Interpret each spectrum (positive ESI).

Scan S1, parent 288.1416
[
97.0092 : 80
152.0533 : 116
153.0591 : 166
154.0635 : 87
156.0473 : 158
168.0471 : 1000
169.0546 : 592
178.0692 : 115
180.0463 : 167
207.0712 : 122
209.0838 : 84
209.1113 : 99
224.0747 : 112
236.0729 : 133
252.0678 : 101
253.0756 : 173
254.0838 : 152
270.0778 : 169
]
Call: Ion formula C17H22NOS+; adduct and structure open. Another ion of the same compound would help confirm this. Confidence 0.92. Elutes at 2.8 min.
Peak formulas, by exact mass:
- 156.0473 = C7H10NOS+ (C10H12 lost)
- 169.0546 = C8H11NOS+•
- 178.0692 = C10H12NS+ (C7H10O lost)
- 207.0712 = C11H13NOS+•

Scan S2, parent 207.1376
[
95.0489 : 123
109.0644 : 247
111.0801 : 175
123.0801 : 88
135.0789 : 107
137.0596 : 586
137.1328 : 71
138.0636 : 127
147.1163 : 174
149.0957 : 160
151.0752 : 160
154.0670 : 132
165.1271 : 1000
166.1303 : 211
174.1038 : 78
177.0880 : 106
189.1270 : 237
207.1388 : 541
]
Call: Ion formula C13H19O2+; adduct and structure open. Confidence 1.00. Elutes at 3.2 min.
Chance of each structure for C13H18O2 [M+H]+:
- 4-Oxo-b-ionone, CC(=O)C=CC1=C(C)C(=O)CCC1(C)C 0.11
- 3,5,5-trimethyl-4-[(E)-3-oxobut-1-enyl]cyclohex-2-en-1-one, CC(=O)C=CC1C(C)=CC(=O)CC1(C)C 0.06
- none of these 0.83
Peak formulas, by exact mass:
- 95.0489 = C6H7O+ (C7H12O lost)
- 109.0644 = C7H9O+ (C6H10O lost)
- 111.0801 = C7H11O+ (C6H8O lost)
- 123.0801 = C8H11O+ (C5H8O lost)
- 137.0596 = C8H9O2+ (C5H10 lost)
- 137.1328 = C10H17+ (C3H2O2 lost)
- 147.1163 = C11H15+ (C2H4O2 lost)
- 149.0957 = C10H13O+ (C3H6O lost)
- 151.0752 = C9H11O2+ (C4H8 lost)
- 165.1271 = C11H17O+ (C2H2O lost)
- 189.1270 = C13H17O+ (H2O lost)
- 207.1388 = C13H19O2+ (precursor)

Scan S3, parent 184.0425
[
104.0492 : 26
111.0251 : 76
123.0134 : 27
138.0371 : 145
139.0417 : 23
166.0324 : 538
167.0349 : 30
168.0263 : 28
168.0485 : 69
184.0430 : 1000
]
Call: Ion formula C8H10NO2S+; adduct and structure open. Confidence 1.00. Elutes at 2.9 min.
Peak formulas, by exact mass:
- 104.0492 = C7H6N+ (CH4O2S lost)
- 111.0251 = C6H7S+ (C2H3NO2 lost)
- 138.0371 = C7H8NS+ (CH2O2 lost)
- 166.0324 = C8H8NOS+ (H2O lost)
- 184.0430 = C8H10NO2S+ (precursor)

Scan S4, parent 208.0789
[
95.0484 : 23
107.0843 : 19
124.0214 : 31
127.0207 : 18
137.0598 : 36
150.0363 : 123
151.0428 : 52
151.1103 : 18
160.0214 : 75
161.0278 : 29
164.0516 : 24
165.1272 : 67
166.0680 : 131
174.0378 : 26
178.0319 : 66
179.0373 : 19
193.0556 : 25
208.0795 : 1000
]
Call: C11H14NOS+; most likely C11H13NOS as [M+H]+. No structure assigned. Confidence 0.92. Elutes at 3.4 min.
Peak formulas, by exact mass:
- 95.0484 = C6H7O+ (C5H7NS lost)
- 124.0214 = C6H6NS+ (C5H8O lost)
- 127.0207 = C6H7OS+ (C5H7N lost)
- 150.0363 = C8H8NS+ (C3H6O lost)
- 160.0214 = C9H6NS+ (C2H8O lost)
- 174.0378 = C10H8NS+ (CH6O lost)
- 178.0319 = C9H8NOS+ (C2H6 lost)
- 193.0556 = C10H11NOS+•
- 208.0795 = C11H14NOS+ (precursor)

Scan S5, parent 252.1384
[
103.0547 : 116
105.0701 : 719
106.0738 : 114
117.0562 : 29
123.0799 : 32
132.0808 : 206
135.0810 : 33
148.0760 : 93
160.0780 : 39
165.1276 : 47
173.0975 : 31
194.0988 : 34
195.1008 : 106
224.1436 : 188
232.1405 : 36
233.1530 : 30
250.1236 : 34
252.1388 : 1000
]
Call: C17H18NO+; most likely C17H17NO as [M+H]+. No structure assigned. Confidence 0.82. Elutes at 4.0 min.
Peak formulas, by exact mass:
- 103.0547 = C8H7+ (C9H11NO lost)
- 105.0701 = C8H9+ (C9H9NO lost)
- 123.0799 = C8H11O+ (C9H7N lost)
- 132.0808 = C9H10N+ (C8H8O lost)
- 135.0810 = C9H11O+ (C8H7N lost)
- 148.0760 = C9H10NO+ (C8H8 lost)
- 224.1436 = C16H18N+ (CO lost)
- 252.1388 = C17H18NO+ (precursor)

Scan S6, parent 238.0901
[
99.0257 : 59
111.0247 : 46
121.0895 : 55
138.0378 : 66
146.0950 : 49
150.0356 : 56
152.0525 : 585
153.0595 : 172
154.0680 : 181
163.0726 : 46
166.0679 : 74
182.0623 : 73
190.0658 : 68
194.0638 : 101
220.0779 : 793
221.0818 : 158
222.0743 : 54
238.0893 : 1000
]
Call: Ion formula C12H16NO2S+; adduct and structure open. Confidence 0.98. Elutes at 2.7 min.
Peak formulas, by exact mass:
- 99.0257 = C5H7S+ (C7H9NO2 lost)
- 138.0378 = C7H8NS+ (C5H8O2 lost)
- 154.0680 = C8H12NS+ (C4H4O2 lost)
- 182.0623 = C9H12NOS+ (C3H4O lost)
- 194.0638 = C10H12NOS+ (C2H4O lost)
- 220.0779 = C12H14NOS+ (H2O lost)
- 238.0893 = C12H16NO2S+ (precursor)

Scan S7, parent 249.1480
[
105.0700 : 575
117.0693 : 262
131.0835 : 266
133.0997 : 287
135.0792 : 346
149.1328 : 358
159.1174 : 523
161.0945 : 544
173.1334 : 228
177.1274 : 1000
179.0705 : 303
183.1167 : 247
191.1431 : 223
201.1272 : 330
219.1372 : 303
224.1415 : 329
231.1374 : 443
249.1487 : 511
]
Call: Ion formula C15H21O3+; adduct and structure open. Confidence 0.99. Elutes at 4.0 min.
Peak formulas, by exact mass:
- 105.0700 = C8H9+ (C7H12O3 lost)
- 117.0693 = C9H9+ (C6H12O3 lost)
- 149.1328 = C11H17+ (C4H4O3 lost)
- 159.1174 = C12H15+ (C3H6O3 lost)
- 173.1334 = C13H17+ (C2H4O3 lost)
- 177.1274 = C12H17O+ (C3H4O2 lost)
- 179.0705 = C10H11O3+ (C5H10 lost)
- 183.1167 = C14H15+ (CH6O3 lost)
- 191.1431 = C13H19O+ (C2H2O2 lost)
- 201.1272 = C14H17O+ (CH4O2 lost)
- 219.1372 = C14H19O2+ (CH2O lost)
- 224.1415 = C13H20O3+•
- 231.1374 = C15H19O2+ (H2O lost)
- 249.1487 = C15H21O3+ (precursor)

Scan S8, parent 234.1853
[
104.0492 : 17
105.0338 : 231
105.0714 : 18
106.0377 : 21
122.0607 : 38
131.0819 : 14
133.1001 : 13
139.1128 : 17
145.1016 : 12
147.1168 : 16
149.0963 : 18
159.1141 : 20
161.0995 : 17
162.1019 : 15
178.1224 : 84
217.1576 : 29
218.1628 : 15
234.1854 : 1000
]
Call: C15H24NO+; most likely C15H23NO as [M+H]+. No structure assigned. Confidence 0.95. Elutes at 4.5 min.
Chance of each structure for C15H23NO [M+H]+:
- N,N-bis(2-methylpropyl)benzamide, CC(C)CN(CC(C)C)C(=O)c1ccccc1 0.29
- N,N-dibutylbenzamide, CCCCN(CCCC)C(=O)c1ccccc1 0.22
- none of these 0.49
Peak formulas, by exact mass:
- 104.0492 = C7H6N+ (C8H18O lost)
- 105.0338 = C7H5O+ (C8H19N lost)
- 122.0607 = C7H8NO+ (C8H16 lost)
- 133.1001 = C10H13+ (C5H11NO lost)
- 145.1016 = C11H13+ (C4H11NO lost)
- 147.1168 = C11H15+ (C4H9NO lost)
- 149.0963 = C10H13O+ (C5H11N lost)
- 178.1224 = C11H16NO+ (C4H8 lost)
- 217.1576 = C15H21O+ (NH3 lost)
- 234.1854 = C15H24NO+ (precursor)

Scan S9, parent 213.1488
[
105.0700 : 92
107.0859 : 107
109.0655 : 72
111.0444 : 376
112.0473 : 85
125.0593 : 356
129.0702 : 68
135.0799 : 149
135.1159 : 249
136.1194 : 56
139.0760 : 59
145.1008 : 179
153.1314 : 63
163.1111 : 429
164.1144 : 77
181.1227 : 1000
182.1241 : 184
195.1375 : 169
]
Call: Ion formula C12H21O3+; adduct and structure open. Confidence 1.00. Elutes at 4.2 min.
Peak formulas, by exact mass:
- 105.0700 = C8H9+ (C4H12O3 lost)
- 107.0859 = C8H11+ (C4H10O3 lost)
- 109.0655 = C7H9O+ (C5H12O2 lost)
- 111.0444 = C6H7O2+ (C6H14O lost)
- 125.0593 = C7H9O2+ (C5H12O lost)
- 129.0702 = C10H9+ (C2H12O3 lost)
- 135.0799 = C9H11O+ (C3H10O2 lost)
- 135.1159 = C10H15+ (C2H6O3 lost)
- 139.0760 = C8H11O2+ (C4H10O lost)
- 145.1008 = C11H13+ (CH8O3 lost)
- 163.1111 = C11H15O+ (CH6O2 lost)
- 181.1227 = C11H17O2+ (CH4O lost)
- 195.1375 = C12H19O2+ (H2O lost)

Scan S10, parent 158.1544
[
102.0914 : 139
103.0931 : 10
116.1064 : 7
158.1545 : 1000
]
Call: C9H20NO+; most likely C9H19NO as [M+H]+. No structure assigned. Confidence 0.99. Elutes at 3.3 min.
Chance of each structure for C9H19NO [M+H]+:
- N-(2-methylpropyl)pentanamide, CCCCC(=O)NCC(C)C 0.06
- N,N-dibutylformamide, CCCCN(C=O)CCCC 0.03
- 3-methyl-N-(2-methylpropyl)butanamide, CC(C)CNC(=O)CC(C)C 0.03
- none of these 0.88
Peak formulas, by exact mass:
- 102.0914 = C5H12NO+ (C4H8 lost)
- 116.1064 = C6H14NO+ (C3H6 lost)
- 158.1545 = C9H20NO+ (precursor)

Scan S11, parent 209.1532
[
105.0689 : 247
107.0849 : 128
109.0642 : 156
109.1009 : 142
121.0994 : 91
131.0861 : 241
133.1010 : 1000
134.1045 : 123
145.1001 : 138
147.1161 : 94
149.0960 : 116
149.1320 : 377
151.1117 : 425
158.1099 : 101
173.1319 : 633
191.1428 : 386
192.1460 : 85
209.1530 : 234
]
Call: Ion formula C13H21O2+; adduct and structure open. Confidence 1.00. Elutes at 3.7 min.
Peak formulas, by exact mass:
- 105.0689 = C8H9+ (C5H12O2 lost)
- 107.0849 = C8H11+ (C5H10O2 lost)
- 109.0642 = C7H9O+ (C6H12O lost)
- 109.1009 = C8H13+ (C5H8O2 lost)
- 131.0861 = C10H11+ (C3H10O2 lost)
- 133.1010 = C10H13+ (C3H8O2 lost)
- 145.1001 = C11H13+ (C2H8O2 lost)
- 147.1161 = C11H15+ (C2H6O2 lost)
- 149.0960 = C10H13O+ (C3H8O lost)
- 149.1320 = C11H17+ (C2H4O2 lost)
- 151.1117 = C10H15O+ (C3H6O lost)
- 158.1099 = C12H14+•
- 173.1319 = C13H17+ (2 H2O lost)
- 191.1428 = C13H19O+ (H2O lost)
- 209.1530 = C13H21O2+ (precursor)

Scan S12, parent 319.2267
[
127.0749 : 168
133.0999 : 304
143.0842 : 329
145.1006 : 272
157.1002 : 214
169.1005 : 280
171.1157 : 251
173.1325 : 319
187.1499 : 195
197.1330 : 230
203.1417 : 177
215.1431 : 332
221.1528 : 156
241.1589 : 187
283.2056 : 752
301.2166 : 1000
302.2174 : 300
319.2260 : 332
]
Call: Ion formula C20H31O3+; adduct and structure open. Confidence 1.00. Elutes at 3.7 min.
Peak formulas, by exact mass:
- 127.0749 = C7H11O2+ (C13H20O lost)
- 145.1006 = C11H13+ (C9H18O3 lost)
- 157.1002 = C12H13+ (C8H18O3 lost)
- 169.1005 = C13H13+ (C7H18O3 lost)
- 171.1157 = C13H15+ (C7H16O3 lost)
- 173.1325 = C13H17+ (C7H14O3 lost)
- 203.1417 = C14H19O+ (C6H12O2 lost)
- 215.1431 = C15H19O+ (C5H12O2 lost)
- 221.1528 = C14H21O2+ (C6H10O lost)
- 241.1589 = C17H21O+ (C3H10O2 lost)
- 283.2056 = C20H27O+ (2 H2O lost)
- 301.2166 = C20H29O2+ (H2O lost)
- 319.2260 = C20H31O3+ (precursor)

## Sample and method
Organism: Cyanobacteria
MS platform: maXis
Study: Cyanobacteria Plate 32 33 34
